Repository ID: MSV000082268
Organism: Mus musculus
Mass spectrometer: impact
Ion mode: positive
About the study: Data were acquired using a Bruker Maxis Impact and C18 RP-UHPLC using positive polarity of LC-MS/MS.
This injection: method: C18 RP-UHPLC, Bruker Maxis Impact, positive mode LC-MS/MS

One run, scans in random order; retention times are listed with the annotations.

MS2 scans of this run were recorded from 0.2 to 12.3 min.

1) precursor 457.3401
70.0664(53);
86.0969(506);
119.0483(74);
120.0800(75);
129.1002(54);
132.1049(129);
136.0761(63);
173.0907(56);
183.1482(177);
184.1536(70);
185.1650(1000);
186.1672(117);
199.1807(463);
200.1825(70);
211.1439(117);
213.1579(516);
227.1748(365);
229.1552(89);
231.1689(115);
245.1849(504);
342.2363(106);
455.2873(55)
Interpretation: Ion C23H45N4O5+, likely [M+H]+ of C23H44N4O5; structure open. It comes off at 3.8 min.
Peaks:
  229.1552: C11H21N2O3+
  227.1748: C12H23N2O2+
  211.1439: C11H19N2O2+
  199.1807: C11H23N2O+
  185.1650: C10H21N2O+
  136.0761: C8H10NO+
  119.0483: C8H7O+
  86.0969: C5H12N+

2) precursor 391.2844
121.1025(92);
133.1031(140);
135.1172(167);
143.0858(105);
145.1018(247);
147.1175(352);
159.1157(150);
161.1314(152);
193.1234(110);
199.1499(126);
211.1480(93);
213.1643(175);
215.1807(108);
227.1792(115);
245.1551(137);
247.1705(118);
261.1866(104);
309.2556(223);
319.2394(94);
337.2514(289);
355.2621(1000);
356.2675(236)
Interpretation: Putatively cholic acid (C24H40O5, [M+H-H2O]+): CC(CCC(=O)O)C1CCC2C3C(O)CC4CC(O)CCC4(C)C3CC(O)C12C Ambiguous: 6a,12a-Dihydroxylithocholic acid (CC(CCC(=O)O)C1CCC2C3CC(O)C4CC(O)CCC4(C)C3CC(O)C12C) fits too. It comes off at 4.6 min.
Peaks:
  355.2621: C24H35O2+ loss of 2 H2O
  337.2514: C24H33O+ loss of 3 H2O
  227.1792: C17H23+ loss of C7H16O4
  213.1643: C16H21+ loss of C8H18O4
  211.1480: C16H19+ loss of C8H20O4
  147.1175: C11H15+
  145.1018: C11H13+
  135.1172: C10H15+

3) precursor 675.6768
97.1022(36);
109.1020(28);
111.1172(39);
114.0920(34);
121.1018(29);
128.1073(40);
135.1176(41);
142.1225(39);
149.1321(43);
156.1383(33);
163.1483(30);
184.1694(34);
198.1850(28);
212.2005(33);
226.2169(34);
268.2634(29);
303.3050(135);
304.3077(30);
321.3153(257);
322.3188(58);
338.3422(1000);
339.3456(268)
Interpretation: Ion formula C44H87N2O2+; adduct and structure open. It comes off at 9.2 min.
Peaks:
  338.3422: C22H44NO+
  321.3153: C22H41O+
  303.3050: C22H39+
  149.1321: C11H17+
  135.1176: C10H15+

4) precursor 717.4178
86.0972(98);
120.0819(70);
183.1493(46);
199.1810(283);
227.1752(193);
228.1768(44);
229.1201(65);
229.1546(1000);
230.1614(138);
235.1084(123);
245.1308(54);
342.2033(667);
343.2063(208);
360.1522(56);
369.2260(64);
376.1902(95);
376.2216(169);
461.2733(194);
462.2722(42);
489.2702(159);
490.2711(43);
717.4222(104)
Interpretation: Ion C36H57N6O9+, likely [M+H]+ of C36H56N6O9; structure open. It comes off at 4.2 min.
Peaks:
  717.4222: C36H57N6O9+ precursor
  489.2702: C25H37N4O6+
  462.2722: C23H36N5O5+
  376.1902: C24H26NO3+
  360.1522: C13H22N5O7+
  342.2033: C16H28N3O5+
  235.1084: C12H15N2O3+
  230.1614: C9H20N5O2+
  229.1546: C11H21N2O3+
  229.1201: C11H13N6+
  227.1752: C12H23N2O2+
  199.1810: C11H23N2O+
  183.1493: C10H19N2O+
  86.0972: C5H12N+

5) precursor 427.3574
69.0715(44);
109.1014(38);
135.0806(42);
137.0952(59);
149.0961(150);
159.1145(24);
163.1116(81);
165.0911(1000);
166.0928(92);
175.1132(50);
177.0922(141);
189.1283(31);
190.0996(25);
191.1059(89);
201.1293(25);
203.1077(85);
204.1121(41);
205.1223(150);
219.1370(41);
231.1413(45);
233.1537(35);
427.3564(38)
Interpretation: Ion formula C29H47O2+; adduct and structure open. Class: Prenol lipids. It comes off at 8.3 min.
Peaks:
  427.3564: C29H47O2+ precursor
  205.1223: C13H17O2+
  203.1077: C13H15O2+
  191.1059: C12H15O2+
  165.0911: C10H13O2+
  163.1116: C11H15O+
  149.0961: C10H13O+
  137.0952: C9H13O+
  135.0806: C9H11O+
Structure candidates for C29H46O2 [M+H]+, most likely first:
  0.48 CC(C)=CCCC(C)=CCCC(C)CCCC1(C)CCc2c(C)c(O)c(C)c(C)c2O1
  0.52 other

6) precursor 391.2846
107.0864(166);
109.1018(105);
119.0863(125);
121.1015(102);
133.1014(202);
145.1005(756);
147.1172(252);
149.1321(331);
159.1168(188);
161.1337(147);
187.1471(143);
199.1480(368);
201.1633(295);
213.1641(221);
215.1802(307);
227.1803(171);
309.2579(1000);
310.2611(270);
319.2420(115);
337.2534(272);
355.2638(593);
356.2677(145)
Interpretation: 12-Ketolithocholic acid, C24H38O4, [M+H]+, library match (level 2). SMILES CC(CCC(=O)O)C1CCC2C3CCC4CC(O)CCC4(C)C3CC(=O)C12C. It comes off at 5.7 min.
Peaks:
  355.2638: C24H35O2+ loss of 2 H2O
  337.2534: C24H33O+ loss of 3 H2O
  319.2420: C24H31+ loss of H8O4
  309.2579: C23H33+ loss of CH6O4
  227.1803: C17H23+ loss of C7H16O4
  215.1802: C16H23+ loss of C8H16O4
  213.1641: C16H21+ loss of C8H18O4
  201.1633: C15H21+ loss of C9H18O4
  199.1480: C15H19+ loss of C9H20O4
  159.1168: C12H15+
  149.1321: C11H17+
  147.1172: C11H15+
  145.1005: C11H13+
  133.1014: C10H13+
  121.1015: C9H13+
  119.0863: C9H11+
  109.1018: C8H13+
  107.0864: C8H11+

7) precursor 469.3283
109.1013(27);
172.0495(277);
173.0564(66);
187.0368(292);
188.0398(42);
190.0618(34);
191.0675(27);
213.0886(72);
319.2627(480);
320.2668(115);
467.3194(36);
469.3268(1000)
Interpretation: Ion C28H46NaO4+, likely [M+Na]+ of C28H46O4; structure open. This ion alone may not settle the call. It comes off at 8.4 min.
Peaks:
  319.2627: C21H35O2+ loss of C7H11NaO2
  213.0886: C12H14NaO2+
  191.0675: C9H12NaO3+
  187.0368: C9H8NaO3+
  173.0564: C9H10NaO2+
  172.0495: C9H9NaO2+•
  109.1013: C8H13+

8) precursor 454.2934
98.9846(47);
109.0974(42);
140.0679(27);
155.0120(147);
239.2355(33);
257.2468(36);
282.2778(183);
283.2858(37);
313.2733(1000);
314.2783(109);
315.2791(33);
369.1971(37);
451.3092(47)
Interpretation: Fragments are those of a lysophosphatidylethanolamine. Mass fits LPE 16:0, C21H44NO7P, as [M+H]+. It comes off at 6.5 min.
Peaks:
  313.2733: C19H37O3+ loss of C2H8NO4P
  98.9846: H4O4P+

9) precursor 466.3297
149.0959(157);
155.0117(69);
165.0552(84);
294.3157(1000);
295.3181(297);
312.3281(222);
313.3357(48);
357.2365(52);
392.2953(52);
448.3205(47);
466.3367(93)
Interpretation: Ion C23H49NO6P+, likely [M+H]+ of C23H48NO6P; structure open. It comes off at 7.3 min.
Peaks:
  448.3205: C23H47NO5P+ loss of H2O
  294.3157: C20H40N+ loss of C3H9O6P
  165.0552: C9H9O3+
  149.0959: C10H13O+
Structure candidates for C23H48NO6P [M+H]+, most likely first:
  0.09 CCCCCCCCC=CCCCCCCCCNCCOP(=O)(O)OCC(O)CO (in silico)
  0.91 other

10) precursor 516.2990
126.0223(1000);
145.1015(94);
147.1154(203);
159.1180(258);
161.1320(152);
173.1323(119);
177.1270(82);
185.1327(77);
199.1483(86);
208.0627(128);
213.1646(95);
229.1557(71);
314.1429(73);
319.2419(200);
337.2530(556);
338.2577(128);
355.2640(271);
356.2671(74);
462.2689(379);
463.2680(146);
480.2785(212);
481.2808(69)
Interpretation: Ion C26H46NO7S+, likely [M+H]+ of C26H45NO7S; structure open. It comes off at 4.1 min.
Peaks:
  480.2785: C26H42NO5S+ loss of 2 H2O
  462.2689: C26H40NO4S+ loss of 3 H2O
  355.2640: C24H35O2+ loss of C2H11NO5S
  337.2530: C24H33O+ loss of C2H13NO6S
  319.2419: C24H31+ loss of C2H15NO7S
  314.1429: C15H24NO4S+
  213.1646: C16H21+
  199.1483: C15H19+
  185.1327: C14H17+
  177.1270: C12H17O+
  173.1323: C13H17+
  161.1320: C12H17+
  145.1015: C11H13+
  126.0223: C2H8NO3S+
Structure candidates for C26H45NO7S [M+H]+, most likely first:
  0.30 taurohyocholic acid, CC(CCC(=O)NCCS(=O)(=O)O)C1CCC2C3C(O)C(O)C4CC(O)CCC4(C)C3CCC12C
  0.05 CC(CCC(=O)NCCS(=O)(=O)O)C1CCC2C3(O)CCC4CC(O)CCC4(C)C3CC(O)C12C
  0.03 CC(CCC(=O)NCCS(=O)(=O)O)C1CCC2C3CC(O)C4CC(O)CCC4(C)C3CC(O)C12C
  0.62 other

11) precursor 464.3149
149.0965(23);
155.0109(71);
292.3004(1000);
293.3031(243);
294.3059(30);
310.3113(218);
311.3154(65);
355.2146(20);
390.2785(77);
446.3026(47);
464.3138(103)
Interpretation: Ion C23H47NO6P+, likely [M+H]+ of C23H46NO6P; structure open. Class: Glycerophospholipids. It comes off at 6.8 min.
Peaks:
  464.3138: C23H47NO6P+ precursor
  446.3026: C23H45NO5P+ loss of H2O
  310.3113: C20H40NO+ loss of C3H7O5P
  292.3004: C20H38N+ loss of C3H9O6P
  155.0109: C3H8O5P+
Structure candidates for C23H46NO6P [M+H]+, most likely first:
  0.14 CCCCCC=CCC=CCCCCCCCCNCCOP(=O)(O)OCC(O)CO (in silico)
  0.86 other

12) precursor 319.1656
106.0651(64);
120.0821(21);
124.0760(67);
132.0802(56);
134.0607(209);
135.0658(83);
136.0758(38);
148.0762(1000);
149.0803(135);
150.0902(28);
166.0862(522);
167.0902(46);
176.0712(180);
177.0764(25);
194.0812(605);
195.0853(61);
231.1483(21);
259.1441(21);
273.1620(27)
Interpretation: Ion C17H23N2O4+, likely [M+H]+ of C17H22N2O4; structure open. It comes off at 3.9 min.
Peaks:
  194.0812: C10H12NO3+ loss of C7H11NO
  176.0712: C10H10NO2+ loss of C7H13NO2
  166.0862: C9H12NO2+ loss of C8H11NO2
  148.0762: C9H10NO+ loss of C8H13NO3
  134.0607: C8H8NO+ loss of C9H15NO3
  132.0802: C9H10N+ loss of C8H13NO4
  124.0760: C7H10NO+ loss of C10H13NO3
  106.0651: C7H8N+

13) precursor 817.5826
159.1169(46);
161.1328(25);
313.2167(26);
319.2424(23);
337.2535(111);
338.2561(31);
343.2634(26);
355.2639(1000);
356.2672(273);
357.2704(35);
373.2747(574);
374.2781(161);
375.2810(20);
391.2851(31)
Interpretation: Ion formula C48H81O10+; adduct and structure open. It comes off at 4.8 min.
Peaks:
  373.2747: C24H37O3+
  355.2639: C24H35O2+
  337.2535: C24H33O+
  159.1169: C12H15+
Structure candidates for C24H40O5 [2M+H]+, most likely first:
  0.30 cholic acid, CC(CCC(=O)O)C1CCC2C3C(O)CC4CC(O)CCC4(C)C3CC(O)C12C
  0.70 other

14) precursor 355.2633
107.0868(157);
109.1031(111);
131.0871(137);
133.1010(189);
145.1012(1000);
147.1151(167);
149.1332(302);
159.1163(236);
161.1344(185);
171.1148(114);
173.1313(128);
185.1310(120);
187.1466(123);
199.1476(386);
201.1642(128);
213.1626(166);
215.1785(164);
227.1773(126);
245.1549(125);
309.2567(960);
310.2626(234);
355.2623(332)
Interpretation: Ion formula C24H35O2+; adduct and structure open. Possibly formed in the source. It comes off at 5.7 min.
Peaks:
  355.2623: C24H35O2+ precursor
  309.2567: C23H33+ loss of CH2O2
  201.1642: C15H21+ loss of C9H14O2
  199.1476: C15H19+ loss of C9H16O2
  159.1163: C12H15+ loss of C12H20O2
  149.1332: C11H17+
  145.1012: C11H13+
  133.1010: C10H13+

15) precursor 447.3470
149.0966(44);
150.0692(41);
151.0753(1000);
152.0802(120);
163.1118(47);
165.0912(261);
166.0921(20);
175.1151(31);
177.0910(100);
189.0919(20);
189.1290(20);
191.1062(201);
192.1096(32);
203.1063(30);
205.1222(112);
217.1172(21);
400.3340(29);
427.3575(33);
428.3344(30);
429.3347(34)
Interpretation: Ion formula C28H47O4+; adduct and structure open. It comes off at 8.5 min.
Peaks:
  205.1222: C13H17O2+
  191.1062: C12H15O2+
  177.0910: C11H13O2+
  165.0912: C10H13O2+
  163.1118: C11H15O+
  151.0753: C9H11O2+
  149.0966: C10H13O+

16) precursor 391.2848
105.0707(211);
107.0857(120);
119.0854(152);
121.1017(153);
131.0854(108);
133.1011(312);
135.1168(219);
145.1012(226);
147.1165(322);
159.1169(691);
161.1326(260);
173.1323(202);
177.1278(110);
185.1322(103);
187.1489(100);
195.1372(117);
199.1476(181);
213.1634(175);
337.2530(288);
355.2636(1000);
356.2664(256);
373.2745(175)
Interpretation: Ion C24H39O4+, likely [M+H]+ of C24H38O4; structure open. It comes off at 5.0 min.
Peaks:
  373.2745: C24H37O3+ loss of H2O
  355.2636: C24H35O2+ loss of 2 H2O
  337.2530: C24H33O+ loss of 3 H2O
  213.1634: C16H21+ loss of C8H18O4
  199.1476: C15H19+ loss of C9H20O4
  195.1372: C12H19O2+ loss of C12H20O2
  187.1489: C14H19+
  185.1322: C14H17+
  177.1278: C12H17O+
  173.1323: C13H17+
  161.1326: C12H17+
  159.1169: C12H15+
  147.1165: C11H15+
  145.1012: C11H13+
  135.1168: C10H15+
  133.1011: C10H13+
  131.0854: C10H11+
  121.1017: C9H13+
  119.0854: C9H11+
  107.0857: C8H11+
  105.0707: C8H9+
Structure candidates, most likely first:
  0.16 CC(CCC(=O)O)C1CCC2C3CC(=O)C4CC(O)CCC4(C)C3CCC12C as [M+H]+
  0.06 3beta,7beta-Dihydroxychol-5-en-24-oic Acid, CC(CCC(=O)O)C1CCC2C3C(O)C=C4CC(O)CCC4(C)C3CCC12C as [M+H]+
  0.04 Muricholic acid, CC(CCC(=O)O)C1CCC2C3C(O)C(O)C4CC(O)CCC4(C)C3CCC12C as [M+H-H2O]+
  0.04 12alpha-hydroxy-3-oxo-5beta-cholan-24-oate, CC(CCC(=O)O)C1CCC2C3CCC4CC(=O)CCC4(C)C3CC(O)C12C as [M+H]+
  0.70 other

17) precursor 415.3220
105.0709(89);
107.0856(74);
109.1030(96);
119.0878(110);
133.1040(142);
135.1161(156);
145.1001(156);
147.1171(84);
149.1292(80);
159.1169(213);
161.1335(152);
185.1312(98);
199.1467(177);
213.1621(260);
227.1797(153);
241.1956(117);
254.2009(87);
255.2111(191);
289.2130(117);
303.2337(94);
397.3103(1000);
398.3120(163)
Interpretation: C27H46O5, seen as [M+H-2H2O]+. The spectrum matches trihydroxycholestanoic acid, CC(CCCC(C)C1CCC2C3C(O)CC4CC(O)CCC4(C)C3CC(O)C12C)C(=O)O (MSI level 2). A positional isomer or stereoisomer could give the same spectrum. It comes off at 5.3 min.
Peaks:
  397.3103: C27H41O2+ loss of H2O
  255.2111: C19H27+ loss of C8H16O3
  241.1956: C18H25+ loss of C9H18O3
  227.1797: C17H23+ loss of C10H20O3
  159.1169: C12H15+
  147.1171: C11H15+
  135.1161: C10H15+
  107.0856: C8H11+
  105.0709: C8H9+

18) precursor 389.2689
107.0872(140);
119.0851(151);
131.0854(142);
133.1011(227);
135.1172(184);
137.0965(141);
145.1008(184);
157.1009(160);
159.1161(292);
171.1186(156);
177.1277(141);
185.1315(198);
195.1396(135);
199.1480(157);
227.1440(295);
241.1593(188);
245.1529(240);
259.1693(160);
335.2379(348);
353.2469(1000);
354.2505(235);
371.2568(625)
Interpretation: Ion formula C24H37O4+; adduct and structure open. It comes off at 4.5 min.
Peaks:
  371.2568: C24H35O3+ loss of H2O
  353.2469: C24H33O2+ loss of 2 H2O
  335.2379: C24H31O+ loss of 3 H2O
  259.1693: C17H23O2+ loss of C7H14O2
  245.1529: C16H21O2+ loss of C8H16O2
  241.1593: C17H21O+ loss of C7H16O3
  227.1440: C16H19O+ loss of C8H18O3
  199.1480: C15H19+ loss of C9H18O4
  177.1277: C12H17O+
  159.1161: C12H15+
  157.1009: C12H13+
  145.1008: C11H13+
  137.0965: C9H13O+
  135.1172: C10H15+
  133.1011: C10H13+
  131.0854: C10H11+
  119.0851: C9H11+

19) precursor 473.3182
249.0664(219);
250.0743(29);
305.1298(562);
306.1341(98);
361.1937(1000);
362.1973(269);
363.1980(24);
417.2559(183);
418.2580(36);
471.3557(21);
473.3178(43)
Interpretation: Ion C29H46O3P+, likely [M+H]+ of C29H45O3P; structure open. It comes off at 9.3 min.
Peaks:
  473.3178: C29H46O3P+ precursor
  417.2559: C25H38O3P+ loss of C4H8
  361.1937: C21H30O3P+ loss of C8H16
  305.1298: C17H22O3P+ loss of C12H24
Structure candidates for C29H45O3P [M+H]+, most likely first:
  0.25 CC(C)(C)c1ccc(OP(C)(=O)Oc2ccc(C(C)(C)C)cc2C(C)(C)C)c(C(C)(C)C)c1
  0.14 bis(2,4-ditert-butylphenyl) methyl phosphite, COP(Oc1ccc(C(C)(C)C)cc1C(C)(C)C)Oc1ccc(C(C)(C)C)cc1C(C)(C)C
  0.11 Cc1cc(C(C)(C)C)c(OP(O)Oc2ccc(C(C)(C)C)cc2C(C)(C)C)c(C(C)(C)C)c1
  0.50 other

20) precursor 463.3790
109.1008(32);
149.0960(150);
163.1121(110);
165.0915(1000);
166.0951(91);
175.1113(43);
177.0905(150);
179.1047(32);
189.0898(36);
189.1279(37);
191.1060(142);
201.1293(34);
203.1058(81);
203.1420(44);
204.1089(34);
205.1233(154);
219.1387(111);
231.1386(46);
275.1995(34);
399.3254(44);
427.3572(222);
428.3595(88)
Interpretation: Ion C29H51O4+, likely [M+H]+ of C29H50O4; structure open. Class: Prenol lipids. It comes off at 8.3 min.
Peaks:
  427.3572: C29H47O2+ loss of 2 H2O
  399.3254: C27H43O2+ loss of C2H8O2
  231.1386: C15H19O2+
  219.1387: C14H19O2+
  205.1233: C13H17O2+
  203.1058: C13H15O2+
  191.1060: C12H15O2+
  177.0905: C11H13O2+
  175.1113: C12H15O+
  165.0915: C10H13O2+
  163.1121: C11H15O+
  149.0960: C10H13O+
Structure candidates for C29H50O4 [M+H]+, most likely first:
  0.22 Cc1c(C)c2c(c(C)c1O)CCC(C)(CCCC(C)CCCC(C)(O)CCCC(C)(C)O)O2
  0.05 Cc1c(C)c2c(c(C)c1O)CCC(C)(CCCC(C)CC(O)CC(C)CCCC(C)(C)O)O2
  0.04 CC1=C(C)C(=O)C(CCC(C)(O)CCCC(C)CCCC(C)CCCC(C)CO)=C(C)C1=O
  0.69 other

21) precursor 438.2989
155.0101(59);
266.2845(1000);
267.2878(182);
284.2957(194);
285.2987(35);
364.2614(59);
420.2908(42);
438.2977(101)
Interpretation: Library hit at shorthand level: LPE O-16:1 | C21H44NO6P | [M+H]+. It comes off at 6.6 min.
Peaks:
  438.2977: C21H45NO6P+ precursor
  364.2614: C18H39NO4P+ loss of C3H6O2
  284.2957: C18H38NO+ loss of C3H7O5P
  266.2845: C18H36N+ loss of C3H9O6P
  155.0101: C3H8O5P+
